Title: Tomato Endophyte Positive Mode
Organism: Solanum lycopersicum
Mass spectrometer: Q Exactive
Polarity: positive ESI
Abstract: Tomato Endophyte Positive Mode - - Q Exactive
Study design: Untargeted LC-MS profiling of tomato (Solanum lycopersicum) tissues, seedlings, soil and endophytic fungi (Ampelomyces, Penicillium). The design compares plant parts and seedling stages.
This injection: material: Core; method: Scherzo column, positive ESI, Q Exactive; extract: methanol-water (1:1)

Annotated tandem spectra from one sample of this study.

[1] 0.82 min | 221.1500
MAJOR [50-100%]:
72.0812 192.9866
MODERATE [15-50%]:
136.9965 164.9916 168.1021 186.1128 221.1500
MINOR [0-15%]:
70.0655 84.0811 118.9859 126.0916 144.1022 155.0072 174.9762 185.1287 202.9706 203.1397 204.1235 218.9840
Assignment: Likely formula C9H20N2O4 ([M+H]+, ion C9H21N2O4+). (p = 0.97).
Chance of each structure for C9H20N2O4 [M+H]+: NCCCCNCC(=O)C(O)C(O)CO (in silico) (0.18); 2-(4-aminobutylamino)oxane-3,4,5-triol, NCCCCNC1OCC(O)C(O)C1O (0.03); not listed (0.79)
Peak formulas, by exact mass: 221.1500: C9H21N2O4+ precursor; 204.1235: C9H18NO4+ loss of NH3; 203.1397: C9H19N2O3+ loss of H2O; 186.1128: C9H16NO3+ loss of H2O + NH3; 185.1287: C9H17N2O2+ loss of 2 H2O; 168.1021: C9H14NO2+ loss of 2 H2O + NH3; 144.1022: C7H14NO2+ loss of C2H7NO2; 84.0811: C5H10N+ loss of C4H11NO4; 72.0812: C4H10N+ loss of C5H11NO4; 70.0655: C4H8N+ loss of C5H13NO4

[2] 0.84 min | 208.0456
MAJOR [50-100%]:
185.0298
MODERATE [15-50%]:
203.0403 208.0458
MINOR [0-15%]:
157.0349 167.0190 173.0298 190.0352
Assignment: No confident match or formula.

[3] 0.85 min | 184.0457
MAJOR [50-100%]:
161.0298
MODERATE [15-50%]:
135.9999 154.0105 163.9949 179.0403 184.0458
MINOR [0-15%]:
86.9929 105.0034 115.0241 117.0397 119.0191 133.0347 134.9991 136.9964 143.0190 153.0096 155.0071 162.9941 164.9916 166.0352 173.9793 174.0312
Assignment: No confident match or formula.

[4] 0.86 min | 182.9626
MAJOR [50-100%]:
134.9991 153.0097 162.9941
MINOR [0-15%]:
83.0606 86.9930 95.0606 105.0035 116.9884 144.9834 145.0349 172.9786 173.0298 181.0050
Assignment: Not annotated.

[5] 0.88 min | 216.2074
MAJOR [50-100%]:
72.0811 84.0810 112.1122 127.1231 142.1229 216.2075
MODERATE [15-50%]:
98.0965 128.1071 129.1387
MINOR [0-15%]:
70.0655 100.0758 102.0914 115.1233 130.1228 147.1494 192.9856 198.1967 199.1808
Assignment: Likely formula C11H25N3O ([M+H]+, ion C11H26N3O+). (p = 0.98).
Chance of each structure for C11H25N3O [M+H]+: CC(=O)CCNCCCCNCCCN (in silico) (0.07); NCCCNCCCCNCCCC=O (in silico) (0.04); not listed (0.89)
Peak formulas, by exact mass: 216.2075: C11H26N3O+ precursor; 199.1808: C11H23N2O+ loss of NH3; 198.1967: C11H24N3+ loss of H2O; 147.1494: C7H19N2O+ loss of C4H7N; 142.1229: C8H16NO+ loss of C3H10N2; 129.1387: C7H17N2+ loss of C4H9NO; 128.1071: C7H14NO+ loss of C4H12N2; 127.1231: C7H15N2+ loss of C4H11NO; 112.1122: C7H14N+ loss of C4H12N2O; 102.0914: C5H12NO+ loss of C6H14N2; 100.0758: C5H10NO+ loss of C6H16N2; 98.0965: C6H12N+ loss of C5H14N2O; 84.0810: C5H10N+ loss of C6H16N2O; 72.0811: C4H10N+ loss of C7H16N2O; 70.0655: C4H8N+ loss of C7H18N2O

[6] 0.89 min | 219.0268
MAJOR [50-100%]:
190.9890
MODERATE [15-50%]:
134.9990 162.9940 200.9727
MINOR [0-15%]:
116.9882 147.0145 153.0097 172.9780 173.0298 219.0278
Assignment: Unknown.

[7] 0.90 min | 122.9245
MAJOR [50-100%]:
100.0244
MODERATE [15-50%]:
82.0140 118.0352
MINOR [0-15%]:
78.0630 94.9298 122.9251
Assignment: No annotation.

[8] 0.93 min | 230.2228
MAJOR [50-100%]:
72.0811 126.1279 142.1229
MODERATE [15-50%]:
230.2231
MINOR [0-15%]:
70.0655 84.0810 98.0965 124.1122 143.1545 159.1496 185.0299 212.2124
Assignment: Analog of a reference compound (CCCC(=O)NCCCCNCCCN); mass difference +14.0157, +CH2. 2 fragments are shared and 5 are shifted. That gives C12H27N3O ([M+H]+). Probably one more CH2 (methylated form or homolog); the site is not known. The formula is firmer than the structure.
Peak formulas, by exact mass: 230.2231: C12H28N3O+ precursor; 159.1496: C8H19N2O+ loss of C4H9N; 143.1545: C8H19N2+ loss of C4H9NO; 142.1229: C8H16NO+ loss of C4H12N2; 126.1279: C8H16N+ loss of C4H12N2O; 98.0965: C6H12N+ loss of C6H16N2O; 84.0810: C5H10N+ loss of C7H18N2O; 72.0811: C4H10N+ loss of C8H18N2O; 70.0655: C4H8N+ loss of C8H20N2O

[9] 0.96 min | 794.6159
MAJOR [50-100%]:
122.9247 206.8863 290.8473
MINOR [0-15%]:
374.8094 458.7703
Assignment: No annotation.

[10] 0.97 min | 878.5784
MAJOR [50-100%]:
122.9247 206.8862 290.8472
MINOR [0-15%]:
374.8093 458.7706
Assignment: Not annotated.

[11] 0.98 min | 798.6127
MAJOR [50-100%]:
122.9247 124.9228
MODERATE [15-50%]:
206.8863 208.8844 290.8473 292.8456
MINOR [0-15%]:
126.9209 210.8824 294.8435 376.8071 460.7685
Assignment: Not annotated.

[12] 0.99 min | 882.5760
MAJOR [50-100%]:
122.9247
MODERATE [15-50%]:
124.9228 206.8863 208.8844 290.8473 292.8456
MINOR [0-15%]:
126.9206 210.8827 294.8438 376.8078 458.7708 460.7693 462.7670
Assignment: Not annotated.
